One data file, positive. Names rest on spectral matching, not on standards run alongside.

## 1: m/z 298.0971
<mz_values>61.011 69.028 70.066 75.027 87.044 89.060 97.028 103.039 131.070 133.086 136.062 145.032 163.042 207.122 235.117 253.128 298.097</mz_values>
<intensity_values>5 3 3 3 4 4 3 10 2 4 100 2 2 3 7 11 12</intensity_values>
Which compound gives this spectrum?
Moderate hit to 5'-methylthioadenosine, CSCC1OC(n2cnc3c(N)ncnc32)C(O)C1O; C11H15N5O3S as [M+H]+. The formula is firmer than the structure. (Nucleosides, nucleotides, and analogues / 5-deoxyribonucleosides). Retention 4.4 min. CE 30.
Peaks:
- 61.011: C2H5S+
- 75.027: C3H7S+
- 97.028: C5H5O2+
- 136.062: C5H6N5+
- 145.032: C6H9O2S+
- 163.042: C6H11O3S+
- 298.097: C11H16N5O3S+ (precursor)

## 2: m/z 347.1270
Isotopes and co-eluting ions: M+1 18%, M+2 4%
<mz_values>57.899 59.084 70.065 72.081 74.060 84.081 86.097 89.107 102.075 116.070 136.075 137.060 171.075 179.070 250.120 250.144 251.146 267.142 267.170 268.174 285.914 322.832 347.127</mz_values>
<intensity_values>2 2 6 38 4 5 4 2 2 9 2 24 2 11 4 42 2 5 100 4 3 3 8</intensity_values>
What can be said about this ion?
Likely formula C14H22N2O6S ([M+H]+, ion C14H23N2O6S+). Class: Organic sulfuric acids and derivatives. Retention 4.4 min. CE 30.
Peaks:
- 70.065: C4H8N+
- 72.081: C4H10N+
- 84.081: C5H10N+
- 86.097: C5H12N+
- 116.070: C5H10NO2+
- 137.060: C8H9O2+
- 179.070: C10H11O3+
- 250.144: C14H20NO3+
- 267.170: C14H23N2O3+
- 347.127: C14H23N2O6S+ (precursor)
Candidates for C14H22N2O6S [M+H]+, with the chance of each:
- COc1cc(CCC(=O)NCCCCN)ccc1OS(=O)(=O)O (in silico), p=16%
- none of these, p=84%

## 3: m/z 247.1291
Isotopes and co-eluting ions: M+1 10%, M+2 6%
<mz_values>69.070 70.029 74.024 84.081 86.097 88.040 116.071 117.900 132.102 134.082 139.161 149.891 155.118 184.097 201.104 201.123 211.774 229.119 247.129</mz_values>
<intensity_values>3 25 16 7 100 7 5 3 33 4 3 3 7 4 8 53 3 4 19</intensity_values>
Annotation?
Likely formula C10H18N2O5 ([M+H]+, ion C10H19N2O5+). Retention 4.4 min. CE 30.
Peaks:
- 70.029: C3H4NO+
- 74.024: C2H4NO2+
- 84.081: C5H10N+
- 86.097: C5H12N+
- 88.040: C3H6NO2+
- 116.071: C5H10NO2+
- 132.102: C6H14NO2+
- 155.118: C8H15N2O+
- 201.123: C9H17N2O3+
- 247.129: C10H19N2O5+ (precursor)
Candidates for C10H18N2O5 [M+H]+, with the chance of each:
- beta-Aspartylleucine, CC(C)CC(NC(=O)CC(N)C(=O)O)C(=O)O, p=43%
- Asp-Ile, CCC(C)C(NC(=O)C(N)CC(=O)O)C(=O)O, p=3%
- none of these, p=54%

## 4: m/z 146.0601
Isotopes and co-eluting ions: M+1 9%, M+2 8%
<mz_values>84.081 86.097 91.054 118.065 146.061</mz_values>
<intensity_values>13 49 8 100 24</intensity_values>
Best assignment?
Ion formula C9H8NO+; adduct and structure open. Class: Indoles and derivatives. Retention 4.4 min. CE 30.
Peaks:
- 91.054: C7H7+
- 118.065: C8H8N+
- 146.061: C9H8NO+ (precursor)

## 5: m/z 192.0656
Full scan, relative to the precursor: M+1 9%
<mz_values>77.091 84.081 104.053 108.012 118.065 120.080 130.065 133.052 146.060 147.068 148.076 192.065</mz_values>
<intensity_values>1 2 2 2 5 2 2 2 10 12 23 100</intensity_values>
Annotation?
Likely formula C10H9NO3 ([M+H]+, ion C10H10NO3+). Retention 4.4 min. CE 30.
Peaks:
- 118.065: C8H8N+
- 120.080: C8H10N+
- 130.065: C9H8N+
- 133.052: C8H7NO+•
- 146.060: C9H8NO+
- 147.068: C9H9NO+•
- 148.076: C9H10NO+
- 192.065: C10H10NO3+ (precursor)

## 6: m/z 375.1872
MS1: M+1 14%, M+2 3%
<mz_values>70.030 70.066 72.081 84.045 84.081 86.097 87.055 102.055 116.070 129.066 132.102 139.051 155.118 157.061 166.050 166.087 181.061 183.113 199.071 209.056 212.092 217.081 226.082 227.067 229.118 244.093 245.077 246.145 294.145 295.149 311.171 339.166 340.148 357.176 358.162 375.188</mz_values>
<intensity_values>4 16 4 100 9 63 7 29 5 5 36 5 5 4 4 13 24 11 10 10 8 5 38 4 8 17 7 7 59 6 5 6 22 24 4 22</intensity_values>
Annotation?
Likely formula C15H26N4O7 ([M+H]+, ion C15H27N4O7+). Class: Polypeptides. Retention 4.4 min. CE 30.
Peaks:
- 70.030: C3H4NO+
- 70.066: C4H8N+
- 72.081: C4H10N+
- 84.045: C4H6NO+
- 84.081: C5H10N+
- 86.097: C5H12N+
- 87.055: C3H7N2O+
- 102.055: C4H8NO2+
- 116.070: C5H10NO2+
- 129.066: C5H9N2O2+
- 132.102: C6H14NO2+
- 139.051: C6H7N2O2+
- 155.118: C8H15N2O+
- 157.061: C6H9N2O3+
- 166.050: C8H8NO3+
- 166.087: C9H12NO2+
- 181.061: C8H9N2O3+
- 183.113: C9H15N2O2+
- 199.071: C8H11N2O4+
- 212.092: C10H14NO4+
- 217.081: C8H13N2O5+
- 226.082: C9H12N3O4+
- 227.067: C9H11N2O5+
- 229.118: C10H17N2O4+
- 244.093: C9H14N3O5+
- 245.077: C9H13N2O6+
- 246.145: C10H20N3O4+
- 294.145: C14H20N3O4+
- 311.171: C14H23N4O4+
- 339.166: C15H23N4O5+
- 357.176: C15H25N4O6+
- 358.162: C15H24N3O7+
- 375.188: C15H27N4O7+ (precursor)

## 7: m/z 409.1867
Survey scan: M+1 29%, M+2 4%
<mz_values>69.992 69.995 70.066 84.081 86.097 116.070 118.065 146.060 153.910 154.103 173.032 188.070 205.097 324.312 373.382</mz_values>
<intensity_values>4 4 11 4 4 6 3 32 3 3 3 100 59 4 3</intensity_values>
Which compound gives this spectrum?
Ion formula C22H25N4O4+; adduct and structure open. Class: Indoles and derivatives. Retention 4.4 min. CE 30.
Peaks:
- 69.992: C2NO2+
- 70.066: C4H8N+
- 86.097: C5H12N+
- 116.070: C5H10NO2+
- 146.060: C9H8NO+
- 188.070: C11H10NO2+
- 205.097: C11H13N2O2+

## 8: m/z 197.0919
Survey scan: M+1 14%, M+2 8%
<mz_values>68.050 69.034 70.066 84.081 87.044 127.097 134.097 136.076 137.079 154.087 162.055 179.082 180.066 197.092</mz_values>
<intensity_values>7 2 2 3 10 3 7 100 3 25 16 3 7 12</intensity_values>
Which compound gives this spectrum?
Likely formula C9H12N2O3 ([M+H]+, ion C9H13N2O3+). Retention 4.5 min. CE 30.
Peaks:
- 68.050: C4H6N+
- 87.044: C4H7O2+
- 136.076: C8H10NO+
- 154.087: C8H12NO2+
- 162.055: C9H8NO2+
- 180.066: C9H10NO3+
- 197.092: C9H13N2O3+ (precursor)
Candidates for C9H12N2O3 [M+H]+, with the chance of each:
- NC(=O)c1ccn(CCCC(=O)O)c1 (in silico), p=10%
- NC(=O)c1cccn1CCCC(=O)O (in silico), p=4%
- none of these, p=86%

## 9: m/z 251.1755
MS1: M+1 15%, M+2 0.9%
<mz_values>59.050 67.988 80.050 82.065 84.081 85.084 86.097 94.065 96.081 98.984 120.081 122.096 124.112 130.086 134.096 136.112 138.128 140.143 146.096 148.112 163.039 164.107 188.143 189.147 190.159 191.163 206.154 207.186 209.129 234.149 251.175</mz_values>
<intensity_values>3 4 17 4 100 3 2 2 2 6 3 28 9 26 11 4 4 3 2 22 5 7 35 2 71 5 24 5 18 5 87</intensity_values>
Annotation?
Tentative composition C14H23N2O2+. Retention 4.5 min. CE 30.
Peaks:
- 80.050: C5H6N+
- 84.081: C5H10N+
- 122.096: C8H12N+
- 124.112: C8H14N+
- 130.086: C6H12NO2+
- 134.096: C9H12N+
- 136.112: C9H14N+
- 148.112: C10H14N+
- 164.107: C10H14NO+
- 188.143: C13H18N+
- 190.159: C13H20N+
- 206.154: C13H20NO+
- 207.186: C13H23N2+
- 209.129: C11H17N2O2+
- 234.149: C14H20NO2+
- 251.175: C14H23N2O2+ (precursor)

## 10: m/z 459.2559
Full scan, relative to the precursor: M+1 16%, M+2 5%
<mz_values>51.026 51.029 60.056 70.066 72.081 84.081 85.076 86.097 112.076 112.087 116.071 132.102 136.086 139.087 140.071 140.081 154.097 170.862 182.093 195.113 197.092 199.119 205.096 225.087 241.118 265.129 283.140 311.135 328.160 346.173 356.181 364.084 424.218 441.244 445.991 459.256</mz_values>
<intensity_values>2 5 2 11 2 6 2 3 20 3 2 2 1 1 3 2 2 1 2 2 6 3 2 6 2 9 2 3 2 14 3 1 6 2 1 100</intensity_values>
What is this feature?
Likely formula C19H34N6O7 ([M+H]+, ion C19H35N6O7+). Retention 4.5 min. CE 30.
Peaks:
- 70.066: C4H8N+
- 72.081: C4H10N+
- 84.081: C5H10N+
- 85.076: C4H9N2+
- 86.097: C5H12N+
- 112.076: C6H10NO+
- 112.087: C5H10N3+
- 116.071: C5H10NO2+
- 132.102: C6H14NO2+
- 136.086: C7H10N3+
- 139.087: C7H11N2O+
- 140.071: C7H10NO2+
- 140.081: C6H10N3O+
- 154.097: C7H12N3O+
- 182.093: C8H12N3O2+
- 195.113: C10H15N2O2+
- 197.092: C9H13N2O3+
- 199.119: C8H15N4O2+
- 205.096: C11H13N2O2+
- 225.087: C10H13N2O4+
- 241.118: C11H17N2O4+
- 283.140: C12H19N4O4+
- 311.135: C13H19N4O5+
- 346.173: C13H24N5O6+
- 356.181: C16H26N3O6+
- 424.218: C19H30N5O6+
- 441.244: C19H33N6O6+
- 459.256: C19H35N6O7+ (precursor)

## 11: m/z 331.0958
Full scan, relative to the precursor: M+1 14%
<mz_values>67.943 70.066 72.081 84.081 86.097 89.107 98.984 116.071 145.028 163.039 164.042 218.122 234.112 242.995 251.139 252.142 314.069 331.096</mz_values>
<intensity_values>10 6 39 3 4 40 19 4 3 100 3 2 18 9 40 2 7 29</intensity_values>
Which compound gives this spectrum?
Likely formula C13H18N2O6S ([M+H]+, ion C13H19N2O6S+). Class: Organic sulfuric acids and derivatives. Retention 4.5 min. CE 30.
Peaks:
- 70.066: C4H8N+
- 72.081: C4H10N+
- 86.097: C5H12N+
- 89.107: C4H13N2+
- 163.039: C9H7O3+
- 234.112: C13H16NO3+
- 242.995: C9H7O6S+
- 251.139: C13H19N2O3+
- 314.069: C13H16NO6S+
- 331.096: C13H19N2O6S+ (precursor)
Candidates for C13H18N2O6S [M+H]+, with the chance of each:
- NCCCCN=C(O)C=Cc1ccc(O)c(OS(=O)(=O)O)c1, p=27%
- none of these, p=73%

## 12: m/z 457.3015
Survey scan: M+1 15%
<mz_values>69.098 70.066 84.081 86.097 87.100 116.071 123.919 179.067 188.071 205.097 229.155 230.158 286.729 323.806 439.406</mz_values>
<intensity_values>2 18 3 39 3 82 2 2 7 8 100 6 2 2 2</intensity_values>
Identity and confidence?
Ion formula C22H41N4O6+; adduct and structure open. Class: Carboxylic acids and derivatives. Retention 4.6 min. CE 30.
Peaks:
- 70.066: C4H8N+
- 86.097: C5H12N+
- 116.071: C5H10NO2+
- 188.071: C11H10NO2+
- 205.097: C11H13N2O2+
- 229.155: C11H21N2O3+

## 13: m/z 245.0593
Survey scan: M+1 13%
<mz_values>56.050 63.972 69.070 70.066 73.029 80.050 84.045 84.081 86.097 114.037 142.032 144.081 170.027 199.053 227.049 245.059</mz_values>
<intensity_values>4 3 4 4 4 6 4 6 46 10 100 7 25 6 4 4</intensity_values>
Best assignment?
Likely formula C9H12N2O4S ([M+H]+, ion C9H13N2O4S+). Retention 4.6 min. CE 30.
Peaks:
- 69.070: C5H9+
- 73.029: C3H5O2+
- 80.050: C5H6N+
- 84.045: C4H6NO+
- 84.081: C5H10N+
- 114.037: C5H8NS+
- 142.032: C6H8NOS+
- 170.027: C7H8NO2S+
- 199.053: C8H11N2O2S+
- 245.059: C9H13N2O4S+ (precursor)
Candidates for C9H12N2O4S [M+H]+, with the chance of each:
- O=C(O)CNC(=O)C1CSC2CCC(=O)N21 (in silico), p=13%
- Cc1sc(=O)n(CC(=O)NCC(=O)O)c1C, p=6%
- none of these, p=81%

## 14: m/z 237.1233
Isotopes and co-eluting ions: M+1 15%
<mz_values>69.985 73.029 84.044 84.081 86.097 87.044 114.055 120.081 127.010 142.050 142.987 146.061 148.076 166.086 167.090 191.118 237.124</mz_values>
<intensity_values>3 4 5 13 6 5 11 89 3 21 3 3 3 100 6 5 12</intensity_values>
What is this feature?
Likely formula C12H16N2O3 ([M+H]+, ion C12H17N2O3+). Class: Carboxylic acids and derivatives. Retention 4.6 min. CE 30.
Peaks:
- 84.044: C4H6NO+
- 84.081: C5H10N+
- 86.097: C5H12N+
- 87.044: C4H7O2+
- 114.055: C5H8NO2+
- 120.081: C8H10N+
- 142.050: C6H8NO3+
- 166.086: C9H12NO2+
- 191.118: C11H15N2O+
- 237.124: C12H17N2O3+ (precursor)
Candidates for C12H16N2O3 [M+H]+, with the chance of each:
- Ala-phe, CC(N)C(=O)NC(Cc1ccccc1)C(=O)O, p=30%
- none of these, p=70%

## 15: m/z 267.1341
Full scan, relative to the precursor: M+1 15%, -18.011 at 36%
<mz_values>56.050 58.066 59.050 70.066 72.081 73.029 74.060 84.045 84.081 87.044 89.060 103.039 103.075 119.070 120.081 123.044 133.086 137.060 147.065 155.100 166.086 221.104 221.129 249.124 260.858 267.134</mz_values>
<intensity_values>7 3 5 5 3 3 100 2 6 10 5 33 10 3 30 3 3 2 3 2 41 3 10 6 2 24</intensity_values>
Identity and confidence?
Formula C13H18N2O4, ion [M+H]+. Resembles H-Thr-Phe-OH (O=C(O)C(Cc1ccccc1)NC(=O)C(N)C(C)O) but not peak for peak; possibly an isomer. Belongs to Carboxylic acids and derivatives. Retention 4.6 min. CE 30.
Peaks:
- 56.050: C3H6N+
- 58.066: C3H8N+
- 70.066: C4H8N+
- 72.081: C4H10N+
- 73.029: C3H5O2+
- 74.060: C3H8NO+
- 84.045: C4H6NO+
- 84.081: C5H10N+
- 120.081: C8H10N+
- 137.060: C8H9O2+
- 166.086: C9H12NO2+
- 221.129: C12H17N2O2+
- 249.124: C13H17N2O3+
- 267.134: C13H19N2O4+ (precursor)

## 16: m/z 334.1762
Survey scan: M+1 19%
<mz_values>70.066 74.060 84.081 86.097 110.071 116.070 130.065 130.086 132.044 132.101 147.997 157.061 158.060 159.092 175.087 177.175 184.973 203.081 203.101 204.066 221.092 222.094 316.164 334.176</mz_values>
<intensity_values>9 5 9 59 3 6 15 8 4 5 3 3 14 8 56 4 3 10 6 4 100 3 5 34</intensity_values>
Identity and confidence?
Likely formula C17H23N3O4 ([M+H]+, ion C17H24N3O4+). Retention 4.6 min. CE 30.
Peaks:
- 70.066: C4H8N+
- 74.060: C3H8NO+
- 84.081: C5H10N+
- 86.097: C5H12N+
- 116.070: C5H10NO2+
- 130.065: C9H8N+
- 130.086: C6H12NO2+
- 132.101: C6H14NO2+
- 158.060: C10H8NO+
- 159.092: C10H11N2+
- 175.087: C10H11N2O+
- 203.081: C11H11N2O2+
- 221.092: C11H13N2O3+
- 334.176: C17H24N3O4+ (precursor)
Candidates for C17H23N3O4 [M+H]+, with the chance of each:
- CC(C)CC(N)C(=O)NC(CC1C(=O)Nc2ccccc21)C(=O)O (in silico), p=11%
- none of these, p=89%

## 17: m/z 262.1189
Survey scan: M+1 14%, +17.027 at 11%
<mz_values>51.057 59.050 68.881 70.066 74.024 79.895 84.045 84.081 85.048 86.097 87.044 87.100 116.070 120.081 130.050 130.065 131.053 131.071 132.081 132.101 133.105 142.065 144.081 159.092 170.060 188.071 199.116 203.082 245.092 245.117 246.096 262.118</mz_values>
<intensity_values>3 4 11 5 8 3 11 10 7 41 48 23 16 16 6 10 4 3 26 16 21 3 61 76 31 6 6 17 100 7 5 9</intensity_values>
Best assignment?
C13H15N3O3, [M+H]+: Trp-gly or an isomer (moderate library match). NC(Cc1c[nH]c2ccccc12)C(=O)NCC(=O)O. Retention 4.7 min. CE 30.
Peaks:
- 74.024: C2H4NO2+
- 130.065: C9H8N+
- 132.081: C9H10N+
- 142.065: C10H8N+
- 144.081: C10H10N+
- 159.092: C10H11N2+
- 170.060: C11H8NO+
- 203.082: C11H11N2O2+
- 245.092: C13H13N2O3+
- 262.118: C13H16N3O3+ (precursor)

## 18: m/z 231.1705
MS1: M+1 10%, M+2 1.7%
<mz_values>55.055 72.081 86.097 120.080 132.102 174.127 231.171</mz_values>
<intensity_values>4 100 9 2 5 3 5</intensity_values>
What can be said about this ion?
Likely formula C11H22N2O3 ([M+H]+, ion C11H23N2O3+). Class: Carboxylic acids and derivatives. Retention 4.7 min. CE 30.
Peaks:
- 55.055: C4H7+
- 72.081: C4H10N+
- 86.097: C5H12N+
- 132.102: C6H14NO2+
- 231.171: C11H23N2O3+ (precursor)
Candidates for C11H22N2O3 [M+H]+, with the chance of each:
- Valylleucine, CC(C)CC(NC(=O)C(N)C(C)C)C(=O)O, p=8%
- ValylIsoleucine, CCC(C)C(NC(=O)C(N)C(C)C)C(=O)O, p=5%
- none of these, p=87%

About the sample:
Instrument: Thermo Scientific Q Exactive Plus
